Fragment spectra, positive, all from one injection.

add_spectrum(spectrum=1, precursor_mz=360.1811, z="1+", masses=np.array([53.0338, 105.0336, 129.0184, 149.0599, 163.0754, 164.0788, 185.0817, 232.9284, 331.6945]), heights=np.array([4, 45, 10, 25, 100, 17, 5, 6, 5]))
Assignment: Ion C20H26NO5+, likely [M+NH4]+ of C20H22O5; structure open. Likely class: Benzene and substituted derivatives. Estimated probability 0.95. Retention 0.1 min.
Assigned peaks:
  105.0336: C7H5O+
  129.0184: C5H5O4+
  149.0599: C9H9O2+
  163.0754: C10H11O2+
  185.0817: C9H13O4+
Ranked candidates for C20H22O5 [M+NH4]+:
  Di(propylene glycol) dibenzoate, CC(COCC(C)OC(=O)c1ccccc1)OC(=O)c1ccccc1, p=0.30
  2-(2-benzoyloxypropoxy)propyl benzoate, CC(COC(=O)c1ccccc1)OCC(C)OC(=O)c1ccccc1, p=0.14
  3-(3-benzoyloxypropoxy)propyl benzoate, O=C(OCCCOCCCOC(=O)c1ccccc1)c1ccccc1, p=0.08
  2-(1-benzoyloxypropan-2-yloxy)propyl benzoate, CC(COC(=O)c1ccccc1)OC(C)COC(=O)c1ccccc1, p=0.07
  not listed, p=0.41

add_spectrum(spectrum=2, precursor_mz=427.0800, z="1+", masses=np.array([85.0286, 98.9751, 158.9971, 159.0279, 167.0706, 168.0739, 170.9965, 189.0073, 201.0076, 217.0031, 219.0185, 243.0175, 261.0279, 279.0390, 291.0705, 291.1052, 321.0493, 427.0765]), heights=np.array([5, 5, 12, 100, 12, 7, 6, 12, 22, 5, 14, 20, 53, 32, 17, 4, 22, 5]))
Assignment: No annotation. Retention 0.3 min.

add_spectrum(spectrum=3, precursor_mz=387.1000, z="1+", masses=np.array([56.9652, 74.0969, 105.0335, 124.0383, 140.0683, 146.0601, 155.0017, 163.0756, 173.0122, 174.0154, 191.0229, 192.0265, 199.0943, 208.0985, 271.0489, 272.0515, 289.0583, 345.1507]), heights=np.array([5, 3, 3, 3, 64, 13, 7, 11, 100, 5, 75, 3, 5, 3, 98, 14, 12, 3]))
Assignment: No annotation. Retention 0.5 min.

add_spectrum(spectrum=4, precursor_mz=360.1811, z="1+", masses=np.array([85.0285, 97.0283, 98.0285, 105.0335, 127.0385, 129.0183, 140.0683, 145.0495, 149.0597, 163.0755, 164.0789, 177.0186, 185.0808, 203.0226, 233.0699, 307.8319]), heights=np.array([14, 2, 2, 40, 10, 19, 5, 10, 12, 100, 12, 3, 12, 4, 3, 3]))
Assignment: Ion C20H26NO5+, likely [M+NH4]+ of C20H22O5; structure open. Likely class: Benzene and substituted derivatives. Estimated probability 0.92. Retention 0.7 min.
Assigned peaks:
  85.0285: C4H5O2+
  105.0335: C7H5O+
  127.0385: C6H7O3+
  129.0183: C5H5O4+
  145.0495: C6H9O4+
  149.0597: C9H9O2+
  163.0755: C10H11O2+
  185.0808: C9H13O4+
Ranked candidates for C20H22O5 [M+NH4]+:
  Di(propylene glycol) dibenzoate, CC(COCC(C)OC(=O)c1ccccc1)OC(=O)c1ccccc1, p=0.30
  2-(2-benzoyloxypropoxy)propyl benzoate, CC(COC(=O)c1ccccc1)OCC(C)OC(=O)c1ccccc1, p=0.14
  3-(3-benzoyloxypropoxy)propyl benzoate, O=C(OCCCOCCCOC(=O)c1ccccc1)c1ccccc1, p=0.08
  2-(1-benzoyloxypropan-2-yloxy)propyl benzoate, CC(COC(=O)c1ccccc1)OC(C)COC(=O)c1ccccc1, p=0.07
  not listed, p=0.41

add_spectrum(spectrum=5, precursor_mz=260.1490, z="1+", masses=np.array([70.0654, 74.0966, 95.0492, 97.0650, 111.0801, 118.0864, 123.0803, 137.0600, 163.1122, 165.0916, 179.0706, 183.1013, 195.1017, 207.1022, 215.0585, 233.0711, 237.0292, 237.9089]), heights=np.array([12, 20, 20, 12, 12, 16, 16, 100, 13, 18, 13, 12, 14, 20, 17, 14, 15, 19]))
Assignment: Ion C12H22NO5+, likely [M+NH4]+ of C12H18O5; structure open. Estimated probability 0.97. Retention 0.7 min.
Assigned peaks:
  95.0492: C6H7O+
  97.0650: C6H9O+
  111.0801: C7H11O+
  137.0600: C8H9O2+
  163.1122: C11H15O+
  165.0916: C10H13O2+
  179.0706: C10H11O3+
  183.1013: C10H15O3+
  195.1017: C11H15O3+
  207.1022: C12H15O3+
Ranked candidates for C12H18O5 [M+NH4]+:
  Dendrodolide C, CC1CC(O)CC(=O)CC=CC(O)CC(=O)O1, p=0.06
  2-(2-hydroxyoxolan-2-yl)-1,10-dioxaspiro[4.5]dec-3-en-2-ol, OC1(C2(O)CCCO2)C=CC2(CCCCO2)O1, p=0.04
  not listed, p=0.90

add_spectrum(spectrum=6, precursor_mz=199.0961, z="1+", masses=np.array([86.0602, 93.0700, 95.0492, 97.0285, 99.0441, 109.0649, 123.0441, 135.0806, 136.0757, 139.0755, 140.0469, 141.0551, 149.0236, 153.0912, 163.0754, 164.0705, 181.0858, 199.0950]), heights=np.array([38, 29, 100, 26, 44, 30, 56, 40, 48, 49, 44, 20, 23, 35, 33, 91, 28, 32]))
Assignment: Ion C10H15O4+, likely [M+H]+ of C10H14O4; structure open. Estimated probability 0.95. Retention 0.8 min.
Assigned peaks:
  93.0700: C7H9+
  95.0492: C6H7O+
  97.0285: C5H5O2+
  99.0441: C5H7O2+
  109.0649: C7H9O+
  123.0441: C7H7O2+
  135.0806: C9H11O+
  139.0755: C8H11O2+
  140.0469: C7H8O3+•
  141.0551: C7H9O3+
  153.0912: C9H13O2+
  163.0754: C10H11O2+
  181.0858: C10H13O3+
  199.0950: C10H15O4+ precursor

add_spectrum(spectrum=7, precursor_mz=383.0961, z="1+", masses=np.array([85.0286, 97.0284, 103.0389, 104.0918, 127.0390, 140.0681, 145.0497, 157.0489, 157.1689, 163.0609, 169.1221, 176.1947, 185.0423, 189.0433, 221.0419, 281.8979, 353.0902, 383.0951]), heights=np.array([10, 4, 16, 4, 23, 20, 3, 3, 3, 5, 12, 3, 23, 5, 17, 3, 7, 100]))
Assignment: Ion C15H20NaO10+, likely [M+Na]+ of C15H20O10; structure open. Estimated probability 0.92. Retention 0.8 min.
Assigned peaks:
  85.0286: C4H5O2+
  97.0284: C5H5O2+
  103.0389: C4H7O3+
  127.0390: C6H7O3+
  145.0497: C6H9O4+
  157.0489: C7H9O4+
  163.0609: C6H11O5+
  169.1221: C10H17O2+
  185.0423: C6H10NaO5+
  221.0419: C9H10NaO5+
  383.0951: C15H20NaO10+ precursor
Ranked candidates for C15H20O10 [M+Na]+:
  Glucosyringic acid, COc1cc(C(=O)O)cc(OC)c1OC1OC(CO)C(O)C(O)C1O, p=0.06
  Benzoic acid + 1O, 2MeO, O-Hex, COc1cc(C(=O)OC2OC(CO)C(O)C(O)C2O)cc(OC)c1O, p=0.04
  not listed, p=0.90

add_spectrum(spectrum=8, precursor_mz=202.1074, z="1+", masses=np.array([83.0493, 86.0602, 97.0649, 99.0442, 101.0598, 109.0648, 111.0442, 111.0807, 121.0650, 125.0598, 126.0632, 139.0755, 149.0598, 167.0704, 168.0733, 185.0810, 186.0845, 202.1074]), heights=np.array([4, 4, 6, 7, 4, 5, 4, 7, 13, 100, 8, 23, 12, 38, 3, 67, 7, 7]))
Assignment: Ion formula C9H16NO4+; adduct and structure open. Estimated probability 1.00. Retention 0.8 min.
Assigned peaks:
  97.0649: C6H9O+
  99.0442: C5H7O2+
  101.0598: C5H9O2+
  109.0648: C7H9O+
  111.0442: C6H7O2+
  111.0807: C7H11O+
  121.0650: C8H9O+
  125.0598: C7H9O2+
  139.0755: C8H11O2+
  149.0598: C9H9O2+
  167.0704: C9H11O3+
  185.0810: C9H13O4+
  202.1074: C9H16NO4+ precursor

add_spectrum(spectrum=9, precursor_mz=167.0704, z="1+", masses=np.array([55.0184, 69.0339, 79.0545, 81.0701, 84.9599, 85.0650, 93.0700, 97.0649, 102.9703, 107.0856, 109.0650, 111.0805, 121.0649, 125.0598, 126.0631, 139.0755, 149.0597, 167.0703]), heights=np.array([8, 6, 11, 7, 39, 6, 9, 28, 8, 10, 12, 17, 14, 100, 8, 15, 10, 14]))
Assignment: Ion formula C9H11O3+; adduct and structure open. Estimated probability 1.00. Retention 0.8 min.
Assigned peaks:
  55.0184: C3H3O+
  69.0339: C4H5O+
  79.0545: C6H7+
  81.0701: C6H9+
  85.0650: C5H9O+
  93.0700: C7H9+
  97.0649: C6H9O+
  109.0650: C7H9O+
  111.0805: C7H11O+
  121.0649: C8H9O+
  125.0598: C7H9O2+
  139.0755: C8H11O2+
  149.0597: C9H9O2+
  167.0703: C9H11O3+ precursor

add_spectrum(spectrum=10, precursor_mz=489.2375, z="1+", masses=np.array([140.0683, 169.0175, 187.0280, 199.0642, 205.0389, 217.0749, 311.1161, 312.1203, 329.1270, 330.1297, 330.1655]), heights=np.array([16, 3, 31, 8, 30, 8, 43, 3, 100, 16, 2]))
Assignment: No annotation. Retention 0.9 min.

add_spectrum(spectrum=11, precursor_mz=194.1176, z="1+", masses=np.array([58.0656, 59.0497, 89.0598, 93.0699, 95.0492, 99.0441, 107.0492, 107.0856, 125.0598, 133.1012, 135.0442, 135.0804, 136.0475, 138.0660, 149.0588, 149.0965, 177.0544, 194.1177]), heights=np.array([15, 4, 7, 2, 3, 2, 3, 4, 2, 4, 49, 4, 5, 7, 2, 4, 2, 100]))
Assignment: Ion formula C11H16NO2+; adduct and structure open. Estimated probability 0.99. Retention 1.0 min.
Assigned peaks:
  59.0497: C3H7O+
  93.0699: C7H9+
  95.0492: C6H7O+
  99.0441: C5H7O2+
  107.0492: C7H7O+
  107.0856: C8H11+
  125.0598: C7H9O2+
  133.1012: C10H13+
  135.0442: C8H7O2+
  135.0804: C9H11O+
  149.0588: C9H9O2+
  149.0965: C10H13O+
  194.1177: C11H16NO2+ precursor

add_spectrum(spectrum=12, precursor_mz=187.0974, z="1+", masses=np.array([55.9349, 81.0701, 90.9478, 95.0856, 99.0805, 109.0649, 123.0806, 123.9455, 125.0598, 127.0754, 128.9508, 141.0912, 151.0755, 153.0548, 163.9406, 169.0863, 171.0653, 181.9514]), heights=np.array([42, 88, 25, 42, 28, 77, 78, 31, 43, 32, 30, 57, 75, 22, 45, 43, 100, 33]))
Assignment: Ion formula C9H15O4+; adduct and structure open. Possibly formed in the source. Estimated probability 1.00. Retention 1.0 min.
Assigned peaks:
  81.0701: C6H9+
  95.0856: C7H11+
  99.0805: C6H11O+
  109.0649: C7H9O+
  125.0598: C7H9O2+
  127.0754: C7H11O2+
  141.0912: C8H13O2+
  151.0755: C9H11O2+
  153.0548: C8H9O3+
  169.0863: C9H13O3+
  171.0653: C8H11O4+

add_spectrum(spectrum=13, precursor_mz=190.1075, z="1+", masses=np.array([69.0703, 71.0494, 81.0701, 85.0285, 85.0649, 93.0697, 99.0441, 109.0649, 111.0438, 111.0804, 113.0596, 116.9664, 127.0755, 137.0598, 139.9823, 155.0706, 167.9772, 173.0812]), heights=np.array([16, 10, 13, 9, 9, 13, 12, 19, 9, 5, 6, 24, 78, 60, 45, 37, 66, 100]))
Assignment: Ion C8H16NO4+, likely [M+NH4]+ of C8H12O4; structure open. Estimated probability 0.97. Retention 1.0 min.
Assigned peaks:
  69.0703: C5H9+
  71.0494: C4H7O+
  81.0701: C6H9+
  85.0285: C4H5O2+
  85.0649: C5H9O+
  93.0697: C7H9+
  99.0441: C5H7O2+
  109.0649: C7H9O+
  111.0438: C6H7O2+
  111.0804: C7H11O+
  113.0596: C6H9O2+
  127.0755: C7H11O2+
  137.0598: C8H9O2+
  155.0706: C8H11O3+
  173.0812: C8H13O4+

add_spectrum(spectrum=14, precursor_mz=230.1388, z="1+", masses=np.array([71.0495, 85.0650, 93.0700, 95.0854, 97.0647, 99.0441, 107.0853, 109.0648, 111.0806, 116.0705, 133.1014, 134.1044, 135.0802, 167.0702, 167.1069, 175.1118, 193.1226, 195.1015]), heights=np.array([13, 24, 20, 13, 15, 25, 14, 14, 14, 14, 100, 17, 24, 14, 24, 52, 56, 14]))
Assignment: Ion C11H20NO4+, likely [M+NH4]+ of C11H16O4; structure open. Estimated probability 0.97. Retention 1.0 min.
Assigned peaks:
  71.0495: C4H7O+
  85.0650: C5H9O+
  93.0700: C7H9+
  95.0854: C7H11+
  97.0647: C6H9O+
  99.0441: C5H7O2+
  107.0853: C8H11+
  109.0648: C7H9O+
  111.0806: C7H11O+
  133.1014: C10H13+
  135.0802: C9H11O+
  167.0702: C9H11O3+
  167.1069: C10H15O2+
  195.1015: C11H15O3+

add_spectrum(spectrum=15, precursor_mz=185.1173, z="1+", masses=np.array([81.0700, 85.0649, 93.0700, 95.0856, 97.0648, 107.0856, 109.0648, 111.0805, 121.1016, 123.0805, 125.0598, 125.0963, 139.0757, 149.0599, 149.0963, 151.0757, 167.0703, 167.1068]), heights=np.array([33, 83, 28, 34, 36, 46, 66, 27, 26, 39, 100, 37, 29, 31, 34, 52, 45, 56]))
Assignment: Ion C10H17O3+, likely [M+H]+ of C10H16O3; structure open. Estimated probability 0.77. Retention 1.0 min.
Assigned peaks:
  81.0700: C6H9+
  85.0649: C5H9O+
  93.0700: C7H9+
  95.0856: C7H11+
  97.0648: C6H9O+
  107.0856: C8H11+
  109.0648: C7H9O+
  111.0805: C7H11O+
  121.1016: C9H13+
  125.0598: C7H9O2+
  125.0963: C8H13O+
  139.0757: C8H11O2+
  149.0963: C10H13O+
  151.0757: C9H11O2+
  167.1068: C10H15O2+

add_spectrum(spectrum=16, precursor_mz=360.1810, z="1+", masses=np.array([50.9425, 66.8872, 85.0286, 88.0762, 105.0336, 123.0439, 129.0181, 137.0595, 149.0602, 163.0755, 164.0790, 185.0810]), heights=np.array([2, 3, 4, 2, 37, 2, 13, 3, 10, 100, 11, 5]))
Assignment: Ion C20H26NO5+, likely [M+NH4]+ of C20H22O5; structure open. Likely class: Benzene and substituted derivatives. Estimated probability 0.95. Retention 1.1 min.
Assigned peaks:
  85.0286: C4H5O2+
  105.0336: C7H5O+
  129.0181: C5H5O4+
  149.0602: C9H9O2+
  163.0755: C10H11O2+
  185.0810: C9H13O4+
Ranked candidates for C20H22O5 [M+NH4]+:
  Di(propylene glycol) dibenzoate, CC(COCC(C)OC(=O)c1ccccc1)OC(=O)c1ccccc1, p=0.30
  2-(2-benzoyloxypropoxy)propyl benzoate, CC(COC(=O)c1ccccc1)OCC(C)OC(=O)c1ccccc1, p=0.14
  3-(3-benzoyloxypropoxy)propyl benzoate, O=C(OCCCOCCCOC(=O)c1ccccc1)c1ccccc1, p=0.08
  2-(1-benzoyloxypropan-2-yloxy)propyl benzoate, CC(COC(=O)c1ccccc1)OC(C)COC(=O)c1ccccc1, p=0.07
  not listed, p=0.41

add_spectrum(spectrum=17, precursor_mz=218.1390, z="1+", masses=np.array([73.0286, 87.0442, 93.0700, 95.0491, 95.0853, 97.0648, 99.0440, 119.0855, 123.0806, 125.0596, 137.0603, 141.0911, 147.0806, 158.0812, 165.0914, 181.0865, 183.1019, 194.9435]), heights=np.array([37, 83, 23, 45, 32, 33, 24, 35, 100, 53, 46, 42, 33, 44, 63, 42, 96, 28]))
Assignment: Ion formula C10H20NO4+; adduct and structure open. Estimated probability 0.93. Retention 1.1 min.
Assigned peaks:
  73.0286: C3H5O2+
  87.0442: C4H7O2+
  93.0700: C7H9+
  95.0491: C6H7O+
  95.0853: C7H11+
  97.0648: C6H9O+
  99.0440: C5H7O2+
  119.0855: C9H11+
  125.0596: C7H9O2+
  137.0603: C8H9O2+
  141.0911: C8H13O2+
  147.0806: C10H11O+
  158.0812: C7H12NO3+
  165.0914: C10H13O2+
  183.1019: C10H15O3+

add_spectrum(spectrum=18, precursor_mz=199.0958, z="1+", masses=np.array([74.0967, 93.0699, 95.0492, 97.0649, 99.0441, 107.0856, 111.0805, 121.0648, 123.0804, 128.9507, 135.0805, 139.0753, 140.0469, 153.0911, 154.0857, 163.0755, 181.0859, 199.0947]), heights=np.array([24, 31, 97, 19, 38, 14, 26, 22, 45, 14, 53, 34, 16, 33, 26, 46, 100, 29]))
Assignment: Ion formula C10H15O4+; adduct and structure open. Estimated probability 1.00. Retention 1.2 min.
Assigned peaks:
  93.0699: C7H9+
  95.0492: C6H7O+
  97.0649: C6H9O+
  99.0441: C5H7O2+
  107.0856: C8H11+
  111.0805: C7H11O+
  121.0648: C8H9O+
  135.0805: C9H11O+
  139.0753: C8H11O2+
  140.0469: C7H8O3+•
  153.0911: C9H13O2+
  163.0755: C10H11O2+
  181.0859: C10H13O3+
  199.0947: C10H15O4+ precursor

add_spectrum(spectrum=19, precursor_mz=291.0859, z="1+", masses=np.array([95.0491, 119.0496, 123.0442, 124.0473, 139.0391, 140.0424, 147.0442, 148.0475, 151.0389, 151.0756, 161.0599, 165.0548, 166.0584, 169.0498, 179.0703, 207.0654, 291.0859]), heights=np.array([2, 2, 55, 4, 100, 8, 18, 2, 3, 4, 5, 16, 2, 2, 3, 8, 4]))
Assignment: Putatively epicatechin (C15H14O6, [M+H]+): Oc1cc(O)c2c(c1)OC(c1ccc(O)c(O)c1)C(O)C2 Alternative with the same formula: 3`,4,4`,5,7-Pentahydroxyflavan (Oc1cc(O)c2c(c1)OC(c1ccc(O)c(O)c1)CC2O). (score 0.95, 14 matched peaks). Retention 1.2 min.
Assigned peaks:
  95.0491: C6H7O+
  119.0496: C8H7O+
  123.0442: C7H7O2+
  139.0391: C7H7O3+
  147.0442: C9H7O2+
  151.0389: C8H7O3+
  161.0599: C10H9O2+
  165.0548: C9H9O3+
  169.0498: C8H9O4+
  179.0703: C10H11O3+
  207.0654: C11H11O4+
  291.0859: C15H15O6+ precursor

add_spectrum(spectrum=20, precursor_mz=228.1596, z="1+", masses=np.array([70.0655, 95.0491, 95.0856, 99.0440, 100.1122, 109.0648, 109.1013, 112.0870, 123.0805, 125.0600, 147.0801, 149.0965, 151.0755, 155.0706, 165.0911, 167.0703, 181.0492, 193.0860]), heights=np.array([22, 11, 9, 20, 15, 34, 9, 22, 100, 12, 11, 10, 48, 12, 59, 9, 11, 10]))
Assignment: Ion formula C12H22NO3+; adduct and structure open. Estimated probability 1.00. Retention 1.2 min.
Assigned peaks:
  95.0491: C6H7O+
  95.0856: C7H11+
  99.0440: C5H7O2+
  109.0648: C7H9O+
  109.1013: C8H13+
  125.0600: C7H9O2+
  147.0801: C10H11O+
  149.0965: C10H13O+
  151.0755: C9H11O2+
  155.0706: C8H11O3+
  165.0911: C10H13O2+

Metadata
Source: Homo sapiens
MS platform: Q Exactive
Run details: method: C18 reverse phase, positive ESI, Q Exactive; material: oral cavity swab; time: day 5; extract: ethanol-water (9:1)
Repository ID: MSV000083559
